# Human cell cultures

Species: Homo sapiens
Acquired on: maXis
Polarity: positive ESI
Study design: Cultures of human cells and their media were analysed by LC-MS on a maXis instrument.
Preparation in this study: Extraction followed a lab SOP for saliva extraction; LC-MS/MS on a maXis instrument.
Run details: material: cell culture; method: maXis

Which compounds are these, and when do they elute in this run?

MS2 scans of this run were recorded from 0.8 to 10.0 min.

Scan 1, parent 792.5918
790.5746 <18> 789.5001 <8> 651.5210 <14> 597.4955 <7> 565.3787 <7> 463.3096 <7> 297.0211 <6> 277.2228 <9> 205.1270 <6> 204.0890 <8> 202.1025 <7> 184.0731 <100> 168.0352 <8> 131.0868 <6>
Lipid: PC O-38:6 (C46H82NO7P, [M+H]+). Observed at 8.2 min.
Peaks:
- 131.0868 C10H11+
- 184.0731 C5H15NO4P+
- 597.4955 C39H65O4+

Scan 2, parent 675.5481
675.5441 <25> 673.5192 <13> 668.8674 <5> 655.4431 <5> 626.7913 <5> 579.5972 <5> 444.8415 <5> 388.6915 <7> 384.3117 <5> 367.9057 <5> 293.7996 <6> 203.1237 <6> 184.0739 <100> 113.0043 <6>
sphingomyelin; SM 32:1;O2; C37H75N2O6P; [M+H]+. Observed at 6.9 min.
Peaks:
- 184.0739 C5H15NO4P+
- 675.5441 C37H76N2O6P+ precursor

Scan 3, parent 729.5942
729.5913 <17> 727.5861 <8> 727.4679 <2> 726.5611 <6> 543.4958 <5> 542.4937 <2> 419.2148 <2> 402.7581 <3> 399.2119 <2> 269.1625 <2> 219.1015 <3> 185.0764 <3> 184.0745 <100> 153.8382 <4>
[M+H]+ of SM 36:2;O2, C41H81N2O6P (rule-based lipid annotation). Observed at 8.2 min.

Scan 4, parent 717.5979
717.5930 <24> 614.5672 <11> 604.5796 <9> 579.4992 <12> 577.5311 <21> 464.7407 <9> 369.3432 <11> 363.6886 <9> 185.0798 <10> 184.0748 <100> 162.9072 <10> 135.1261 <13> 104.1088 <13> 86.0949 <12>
Lipid: SM 35:1;O2 (C40H81N2O6P, [M+H]+). Observed at 7.3 min.
Peaks:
- 104.1088 C5H14NO+
- 604.5796 C36H79NO3P+
- 614.5672 C37H77NO3P+
- 717.5930 C40H82N2O6P+ precursor

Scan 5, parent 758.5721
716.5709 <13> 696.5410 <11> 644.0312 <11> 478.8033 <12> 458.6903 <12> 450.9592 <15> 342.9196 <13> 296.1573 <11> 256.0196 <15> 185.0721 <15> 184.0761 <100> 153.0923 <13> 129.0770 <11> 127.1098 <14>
[M+H]+ of PC 34:2, C42H80NO8P (rule-based lipid annotation). Observed at 6.7 min.
Peaks:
- 153.0923 C9H13O2+

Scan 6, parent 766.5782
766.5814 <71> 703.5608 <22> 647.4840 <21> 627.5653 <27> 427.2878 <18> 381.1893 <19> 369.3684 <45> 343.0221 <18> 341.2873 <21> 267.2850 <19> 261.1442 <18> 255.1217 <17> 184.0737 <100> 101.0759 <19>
[M+H]+ of PC O-36:5, C44H80NO7P (rule-based lipid annotation). Observed at 8.5 min.
Peaks:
- 184.0737 C5H15NO4P+
- 341.2873 C24H37O+
- 766.5814 C44H81NO7P+ precursor

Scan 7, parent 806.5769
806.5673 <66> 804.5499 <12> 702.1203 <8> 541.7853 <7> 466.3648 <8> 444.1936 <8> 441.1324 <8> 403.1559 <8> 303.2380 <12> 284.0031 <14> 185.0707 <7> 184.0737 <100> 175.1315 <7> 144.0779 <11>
phosphatidylcholine; PC 38:6; C46H80NO8P; [M+H]+. Observed at 9.2 min.
Peaks:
- 184.0737 C5H15NO4P+
- 806.5673 C46H81NO8P+ precursor

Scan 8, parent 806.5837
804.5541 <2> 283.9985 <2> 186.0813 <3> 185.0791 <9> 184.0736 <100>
Likely formula C46H80NO8P ([M+H]+, ion C46H81NO8P+). Likely class: Glycerophospholipids. Observed at 8.6 min.
Peaks:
- 184.0736 C5H15NO4P+

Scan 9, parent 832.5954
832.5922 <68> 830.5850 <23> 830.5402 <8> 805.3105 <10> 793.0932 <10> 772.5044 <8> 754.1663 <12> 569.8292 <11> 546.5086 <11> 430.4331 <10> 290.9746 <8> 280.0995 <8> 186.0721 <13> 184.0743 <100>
PC 40:7, C48H82NO8P, [M+H]+; phosphatidylcholine by its class-specific fragments. Observed at 7.2 min.
Peaks:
- 184.0743 C5H15NO4P+
- 280.0995 C17H14NO3+

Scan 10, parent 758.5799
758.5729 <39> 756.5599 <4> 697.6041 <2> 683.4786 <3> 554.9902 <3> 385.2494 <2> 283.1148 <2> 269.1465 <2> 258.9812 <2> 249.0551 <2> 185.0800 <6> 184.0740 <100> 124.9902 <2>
[M+H]+ of PC 34:2, C42H80NO8P. Observed at 8.1 min.
Peaks:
- 184.0740 C5H15NO4P+
- 758.5729 C42H81NO8P+ precursor

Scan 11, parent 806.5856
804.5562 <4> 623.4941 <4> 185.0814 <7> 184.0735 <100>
Likely formula C46H80NO8P ([M+H]+, ion C46H81NO8P+). Observed at 8.1 min.
Peaks:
- 184.0735 C5H15NO4P+
- 185.0814 C9H13O4+

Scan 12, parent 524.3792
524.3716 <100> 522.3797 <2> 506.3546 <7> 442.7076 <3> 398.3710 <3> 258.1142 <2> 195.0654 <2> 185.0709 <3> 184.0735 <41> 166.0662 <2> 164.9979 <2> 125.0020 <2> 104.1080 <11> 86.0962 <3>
Composition C26H55NO7P+; not identified further. Likely class: Glycerophospholipids. Observed at 6.7 min.
Peaks:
- 86.0962 C5H12N+
- 104.1080 C5H14NO+
- 125.0020 C2H6O4P+
- 166.0662 C12H8N+
- 184.0735 C5H15NO4P+
- 195.0654 C10H11O4+
- 524.3716 C26H55NO7P+ precursor
